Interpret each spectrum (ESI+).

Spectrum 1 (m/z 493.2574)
209.117 / 22 = C12H17O3+; 173.097 / 5 = C12H13O+; 135.080 / 100 = C9H11O+; 107.049 / 10 = C7H7O+
Annotation?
C30H37O6+; most likely C30H36O6 as [M+H]+. No structure assigned. Confidence 0.93. It comes off at 5.6 min.
Structure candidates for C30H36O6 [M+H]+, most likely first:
C=C(C)c1ccc(OCC(O)COc2ccc(C(C)(C)c3ccc(OCC(O)CO)cc3)cc2)cc1 (in silico) (18%)
other (82%)

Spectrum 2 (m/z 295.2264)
295.227 / 100 = C18H31O3+ precursor; 277.216 / 89 = C18H29O2+ (loss of H2O); 151.112 / 24 = C10H15O+; 137.096 / 17 = C9H13O+; 121.101 / 17 = C9H13+; 114.066 / 8; 109.101 / 17 = C8H13+; 107.085 / 18 = C8H11+; 99.081 / 23 = C6H11O+; 97.101 / 14 = C7H13+; 95.085 / 25 = C7H11+; 95.049 / 16 = C6H7O+; 93.070 / 24 = C7H9+; 81.070 / 23 = C6H9+; 79.055 / 12 = C6H7+; 71.086 / 38 = C5H11+; 67.055 / 26 = C5H7+; 55.055 / 8 = C4H7+
Which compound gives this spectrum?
[M+H]+ of C18H30O3. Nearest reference: FA 18:3;O; the fit is partial. It comes off at 4.7 min.

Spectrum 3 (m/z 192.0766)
152.118 / 6; 136.087 / 5 = C7H10N3+ (loss of C2O2); 135.117 / 5; 135.091 / 5; 135.044 / 100 = C8H7O2+ (loss of CH3N3); 107.049 / 5 = C7H7O+ (loss of C2H3N3O); 58.066 / 31
Annotation?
C9H10N3O2+; most likely C9H9N3O2 as [M+H]+. No structure assigned. Confidence 0.91. It comes off at 11.8 min.

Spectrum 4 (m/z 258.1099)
258.110 / 11 = C8H21NO6P+ precursor; 184.073 / 6 = C5H15NO4P+ (loss of C3H6O2); 154.969 / 12; 140.068 / 24; 125.000 / 10 = C2H6O4P+; 104.107 / 100 = C5H14NO+; 86.096 / 7 = C5H12N+
What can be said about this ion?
Composition C8H21NO6P+; not identified further. Confidence 1.00. It comes off at 0.3 min.

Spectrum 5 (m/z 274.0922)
274.092 / 14 = C11H16NO7+ precursor; 232.081 / 9 = C9H14NO6+ (loss of C2H2O); 214.070 / 12 = C9H12NO5+ (loss of C2H4O2); 197.044 / 34 = C9H9O5+ (loss of C2H7NO2); 179.033 / 9 = C9H7O4+ (loss of C2H9NO3); 172.060 / 8 = C7H10NO4+; 167.034 / 29 = C8H7O4+; 154.050 / 13 = C7H8NO3+; 151.039 / 29 = C8H7O3+; 150.055 / 11 = C8H8NO2+; 139.948 / 7; 132.044 / 8 = C8H6NO+; 121.028 / 100 = C7H5O2+; 120.045 / 8 = C7H6NO+; 112.040 / 7 = C5H6NO2+; 108.044 / 7 = C6H6NO+; 103.039 / 9 = C4H7O3+; 60.045 / 11 = C2H6NO+
Which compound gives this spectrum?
Composition C11H16NO7+; not identified further. Confidence 1.00. It comes off at 4.4 min.

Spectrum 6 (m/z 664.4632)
277.216 / 30 = C18H29O2+; 233.190 / 24 = C16H25O+; 177.112 / 16 = C8H17O4+; 147.081 / 11 = C10H11O+; 133.086 / 56 = C6H13O3+; 121.065 / 19 = C8H9O+; 89.060 / 100 = C4H9O2+; 87.044 / 25 = C4H7O2+; 57.070 / 42 = C4H9+
Best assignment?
C34H66NO11+; most likely C34H62O11 as [M+NH4]+. No structure assigned. Confidence 0.97. It comes off at 6.4 min.
Structure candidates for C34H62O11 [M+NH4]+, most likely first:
Oxtoxynol-10, CC(C)(C)CC(C)(C)c1ccc(OCCOCCOCCOCCOCCOCCOCCOCCOCCOCCO)cc1 (48%)
CCCCCCCCc1ccc(OCCOCCOCCOCCOCCOCCOCCOCCOCCOCCO)cc1 (10%)
other (42%)

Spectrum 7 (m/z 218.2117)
218.211 / 100 = C12H28NO2+ precursor; 200.201 / 11 = C12H26NO+ (loss of H2O); 200.026 / 3; 172.952 / 5; 106.087 / 4; 88.076 / 11; 70.066 / 3
Identity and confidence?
Composition C12H28NO2+; not identified further. Confidence 1.00. It comes off at 3.3 min.

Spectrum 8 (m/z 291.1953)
291.195 / 100 = C18H27O3+ precursor; 273.185 / 29 = C18H25O2+ (loss of H2O); 250.179 / 8; 163.111 / 8 = C11H15O+; 161.096 / 7 = C11H13O+; 157.101 / 7 = C12H13+; 149.096 / 26 = C10H13O+; 131.086 / 12 = C10H11+; 123.080 / 28 = C8H11O+; 121.065 / 7 = C8H9O+; 117.070 / 6 = C9H9+; 109.065 / 41 = C7H9O+; 107.085 / 7 = C8H11+; 105.070 / 7 = C8H9+; 95.086 / 6 = C7H11+; 93.070 / 8 = C7H9+; 81.070 / 20 = C6H9+; 57.034 / 6 = C3H5O+
Identity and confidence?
Composition C18H27O3+; not identified further. Confidence 1.00. It comes off at 4.8 min.

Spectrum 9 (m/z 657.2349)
358.829 / 6; 336.234 / 7; 280.012 / 5; 275.712 / 7; 274.093 / 30 = C11H16NO7+; 204.086 / 29 = C8H14NO5+; 186.075 / 8 = C8H12NO4+; 168.065 / 41 = C8H10NO3+; 145.872 / 7; 144.065 / 6 = C6H10NO3+; 138.055 / 100 = C7H8NO2+; 126.055 / 22 = C6H8NO2+; 121.029 / 7 = C7H5O2+
Annotation?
[M+H-H2O]+ of C25H42N2O19: 3'-SLN, CC(=O)NC1C(O)OC(CO)C(OC2OC(CO)C(O)C(OC3(C(=O)O)CC(O)C(NC(C)=O)C(C(O)C(O)CO)O3)C2O)C1O, or an isomer much like it. Confidence 0.96. It comes off at 4.4 min.
Structure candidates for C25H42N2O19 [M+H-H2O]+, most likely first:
Adgggg, CC(=O)NC1C(O)CC(OC2C(O)C(CO)OC(OC3C(O)C(CO)OC(O)C3NC(C)=O)C2O)(C(=O)O)OC1C(O)C(O)CO (10%)
beta-Galp-(1->3)-[beta-Neup5Ac-(2->6)]-GalpNAc, CC(=O)NC1C(O)CC(OCC2OC(O)C(NC(C)=O)C(OC3OC(CO)C(O)C(O)C3O)C2O)(C(=O)O)OC1C(O)C(O)CO (9%)
3'-SLN, CC(=O)NC1C(O)OC(CO)C(OC2OC(CO)C(O)C(OC3(C(=O)O)CC(O)C(NC(C)=O)C(C(O)C(O)CO)O3)C2O)C1O (8%)
CC(=O)NC1C(O)OC(COC2(C(=O)O)CC(O)C(NC(C)=O)C(C(O)C(O)CO)O2)C(OC2OC(CO)C(O)C(O)C2O)C1O (7%)
other (66%)

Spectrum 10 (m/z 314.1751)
314.174 / 13 = C19H24NO3+ precursor; 307.345 / 7; 297.121 / 7; 278.095 / 8; 261.306 / 6; 243.113 / 10; 230.090 / 9; 229.086 / 100 = C14H13O3+ (loss of C5H11N); 201.091 / 13 = C13H13O2+; 197.059 / 14 = C13H9O2+; 169.065 / 59 = C12H9O+; 164.106 / 8; 112.973 / 6; 112.076 / 62 = C6H10NO+; 99.963 / 6; 85.029 / 44 = C4H5O2+; 81.071 / 6 = C6H9+; 69.070 / 10 = C5H9+
Best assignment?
Composition C19H24NO3+; not identified further. Confidence 0.99. It comes off at 4.1 min.

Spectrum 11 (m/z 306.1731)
306.170 / 8 = C14H28NO4S+ precursor; 227.009 / 5; 177.021 / 43 = C6H9O4S+; 176.038 / 6 = C6H10NO3S+; 148.042 / 6 = C5H10NO2S+; 147.853 / 5; 111.117 / 10 = C8H15+; 105.949 / 5; 105.000 / 100 = C3H5O2S+; 71.086 / 56 = C5H11+; 69.070 / 29 = C5H9+; 57.070 / 29 = C4H9+
Identity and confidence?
Composition C14H28NO4S+; not identified further. Likely class: Carboxylic acids and derivatives. Confidence 1.00. It comes off at 4.3 min.

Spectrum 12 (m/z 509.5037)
282.279 / 86 = C18H36NO+; 281.295 / 17 = C18H37N2+; 271.274 / 13 = C16H35N2O+; 254.248 / 100 = C16H32NO+; 253.263 / 11 = C16H33N2+; 62.913 / 5
Identity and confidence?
C32H65N2O2+; most likely C32H64N2O2 as [M+H]+. No structure assigned. Confidence 0.91. It comes off at 10.3 min.
Structure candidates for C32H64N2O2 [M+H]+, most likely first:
N-[2-(tetradecanoylamino)ethyl]hexadecanamide, CCCCCCCCCCCCCCCC(=O)NCCNC(=O)CCCCCCCCCCCCC (50%)
other (50%)

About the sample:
Source: Homo sapiens
MS platform: Q Exactive
Sampling clock time: 5:20
Clinical group: sleep deprivation
Method: C18 positive mode Q Exactive
Extract: methanol-water (4:1)
Material: blood plasma
Time: Visit2
Data set: ONR Primary - Human-Plasma
MassIVE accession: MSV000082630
